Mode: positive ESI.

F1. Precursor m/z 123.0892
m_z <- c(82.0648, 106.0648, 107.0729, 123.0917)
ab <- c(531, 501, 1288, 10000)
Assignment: The ion is C7H11N2+. (p = 0.92). Observed at 1194 s.
Peak formulas, by exact mass: m/z 123.0917 C7H11N2+ (precursor); m/z 107.0729 C7H9N+•; m/z 106.0648 C7H8N+; m/z 82.0648 C5H8N+

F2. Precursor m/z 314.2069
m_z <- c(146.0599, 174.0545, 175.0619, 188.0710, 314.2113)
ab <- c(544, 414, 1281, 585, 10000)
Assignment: Ion C20H28NO2+, likely [M+H]+ of C20H27NO2; structure open. Class: Quinolines and derivatives. (p = 0.98). Observed at 1228 s.
Peak formulas, by exact mass: m/z 314.2113 C20H28NO2+ (precursor); m/z 188.0710 C11H10NO2+; m/z 175.0619 C10H9NO2+•; m/z 174.0545 C10H8NO2+; m/z 146.0599 C9H8NO+
Chance of each structure for C20H27NO2 [M+H]+: CCCCCCCCC=CCc1[nH]c2ccccc2c(=O)c1O (in silico) 0.15; 1-hydroxy-2-[(Z)-undec-4-enyl]quinolin-4-one, CCCCCCC=CCCCc1cc(=O)c2ccccc2n1O 0.08; something else 0.77

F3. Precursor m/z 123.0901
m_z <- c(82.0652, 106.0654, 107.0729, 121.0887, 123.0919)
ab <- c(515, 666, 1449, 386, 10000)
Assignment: The ion is C7H11N2+. (p = 0.91). Observed at 1250 s.
Peak formulas, by exact mass: m/z 107.0729 C7H9N+•; m/z 106.0654 C7H8N+; m/z 82.0652 C5H8N+

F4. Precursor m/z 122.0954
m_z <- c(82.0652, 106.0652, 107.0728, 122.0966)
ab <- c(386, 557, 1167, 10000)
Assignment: Ion C8H12N+, likely [M+H]+ of C8H11N; structure open. Class: Pyridines and derivatives. (p = 0.91). Observed at 1245 s.
Peak formulas, by exact mass: m/z 122.0966 C8H12N+ (precursor); m/z 107.0728 C7H9N+•; m/z 106.0652 C7H8N+; m/z 82.0652 C5H8N+
Chance of each structure for C8H11N [M+H]+: 2,4,6-Trimethylpyridine, Cc1cc(C)nc(C)c1 0.34; 2,3,6-trimethylpyridine, Cc1ccc(C)c(C)n1 0.03; something else 0.63

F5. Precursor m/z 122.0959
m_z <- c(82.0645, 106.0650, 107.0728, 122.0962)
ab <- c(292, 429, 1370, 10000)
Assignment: Ion C8H12N+, likely [M+H]+ of C8H11N; structure open. Class: Pyridines and derivatives. (p = 0.91). Observed at 1243 s.
Peak formulas, by exact mass: m/z 122.0962 C8H12N+ (precursor); m/z 107.0728 C7H9N+•; m/z 106.0650 C7H8N+; m/z 82.0645 C5H8N+
Chance of each structure for C8H11N [M+H]+: 2,4,6-Trimethylpyridine, Cc1cc(C)nc(C)c1 0.34; 2,3,6-trimethylpyridine, Cc1ccc(C)c(C)n1 0.03; something else 0.63

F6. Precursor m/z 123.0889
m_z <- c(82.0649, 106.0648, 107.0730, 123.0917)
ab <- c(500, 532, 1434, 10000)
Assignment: The ion is C7H11N2+. (p = 0.92). Observed at 1213 s.
Peak formulas, by exact mass: m/z 123.0917 C7H11N2+ (precursor); m/z 107.0730 C7H9N+•; m/z 106.0648 C7H8N+; m/z 82.0649 C5H8N+

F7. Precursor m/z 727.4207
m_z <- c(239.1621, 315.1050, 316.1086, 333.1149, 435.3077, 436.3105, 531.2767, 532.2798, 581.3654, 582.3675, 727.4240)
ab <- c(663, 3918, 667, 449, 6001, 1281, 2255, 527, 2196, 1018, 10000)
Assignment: Ion C36H64NaO13+, likely [M+Na]+ of C36H64O13; structure open. (p = 0.91). Observed at 1107 s.
Peak formulas, by exact mass: m/z 727.4240 C36H64NaO13+ (precursor); m/z 581.3654 C30H54NaO9+; m/z 333.1149 C12H22NaO9+; m/z 239.1621 C12H24NaO3+
Chance of each structure for C36H64O13 [M+Na]+: CCCCCCCC=CC(CC(=O)O)OC(=O)CC(CCCCCCCCC)OC1OC(C)C(O)C(O)C1OC1OC(C)C(O)C(O)C1O (in silico) 0.11; something else 0.89

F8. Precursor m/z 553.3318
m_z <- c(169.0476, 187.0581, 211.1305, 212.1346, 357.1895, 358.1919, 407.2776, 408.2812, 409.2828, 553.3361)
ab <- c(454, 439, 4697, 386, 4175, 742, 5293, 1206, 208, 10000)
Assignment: Ion C28H50NaO9+, likely [M+Na]+ of C28H50O9; structure open. Class: Fatty Acyls. (p = 0.99). Observed at 1085 s.
Peak formulas, by exact mass: m/z 553.3361 C28H50NaO9+ (precursor); m/z 407.2776 C22H40NaO5+; m/z 211.1305 C10H20NaO3+; m/z 187.0581 C6H12NaO5+; m/z 169.0476 C6H10NaO4+
Chance of each structure for C28H50O9 [M+Na]+: CCCCCCC=CCC(CC(=O)OC(CCCCCCC)CC(=O)O)OC1OC(C)C(O)C(O)C1O 0.12; CCCCCCCC=CC(CC(=O)O)OC(=O)CC(CCCCCCC)OC1OC(C)C(O)C(O)C1O (in silico) 0.11; something else 0.77

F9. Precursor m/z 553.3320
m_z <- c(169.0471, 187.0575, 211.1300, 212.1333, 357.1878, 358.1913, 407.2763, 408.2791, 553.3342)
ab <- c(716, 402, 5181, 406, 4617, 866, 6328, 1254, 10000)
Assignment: Ion C28H50NaO9+, likely [M+Na]+ of C28H50O9; structure open. Class: Fatty Acyls. (p = 0.99). Observed at 1084 s.
Peak formulas, by exact mass: m/z 553.3342 C28H50NaO9+ (precursor); m/z 407.2763 C22H40NaO5+; m/z 357.1878 C16H30NaO7+; m/z 211.1300 C10H20NaO3+; m/z 187.0575 C6H12NaO5+; m/z 169.0471 C6H10NaO4+
Chance of each structure for C28H50O9 [M+Na]+: CCCCCCC=CCC(CC(=O)OC(CCCCCCC)CC(=O)O)OC1OC(C)C(O)C(O)C1O 0.12; CCCCCCCC=CC(CC(=O)O)OC(=O)CC(CCCCCCC)OC1OC(C)C(O)C(O)C1O (in silico) 0.11; something else 0.77

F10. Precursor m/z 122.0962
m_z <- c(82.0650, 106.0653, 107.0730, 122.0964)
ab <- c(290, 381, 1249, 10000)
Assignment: Ion C8H12N+, likely [M+H]+ of C8H11N; structure open. Class: Pyridines and derivatives. (p = 0.91). Observed at 1215 s.
Peak formulas, by exact mass: m/z 122.0964 C8H12N+ (precursor); m/z 107.0730 C7H9N+•; m/z 106.0653 C7H8N+; m/z 82.0650 C5H8N+
Chance of each structure for C8H11N [M+H]+: 2,4,6-Trimethylpyridine, Cc1cc(C)nc(C)c1 0.34; 2,3,6-trimethylpyridine, Cc1ccc(C)c(C)n1 0.03; something else 0.63

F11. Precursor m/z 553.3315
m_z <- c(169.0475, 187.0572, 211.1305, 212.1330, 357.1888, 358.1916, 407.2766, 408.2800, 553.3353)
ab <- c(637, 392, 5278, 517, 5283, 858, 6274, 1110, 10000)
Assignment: Ion C28H50NaO9+, likely [M+Na]+ of C28H50O9; structure open. Class: Fatty Acyls. (p = 0.99). Observed at 1087 s.
Peak formulas, by exact mass: m/z 553.3353 C28H50NaO9+ (precursor); m/z 407.2766 C22H40NaO5+; m/z 211.1305 C10H20NaO3+; m/z 187.0572 C6H12NaO5+; m/z 169.0475 C6H10NaO4+
Chance of each structure for C28H50O9 [M+Na]+: CCCCCCC=CCC(CC(=O)OC(CCCCCCC)CC(=O)O)OC1OC(C)C(O)C(O)C1O 0.12; CCCCCCCC=CC(CC(=O)O)OC(=O)CC(CCCCCCC)OC1OC(C)C(O)C(O)C1O (in silico) 0.11; something else 0.77

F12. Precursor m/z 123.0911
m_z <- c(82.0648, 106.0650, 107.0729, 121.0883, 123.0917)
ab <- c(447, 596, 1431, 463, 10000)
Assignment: The ion is C7H11N2+. (p = 0.91). Observed at 1212 s.
Peak formulas, by exact mass: m/z 107.0729 C7H9N+•; m/z 106.0650 C7H8N+; m/z 82.0648 C5H8N+

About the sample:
Organism or sample type: Pseudomonas aeruginosa
MS platform: maXis
Run details: strain: PA14
Title: Pseudomonas aeruginosa pooled metabolite extracts
Accession: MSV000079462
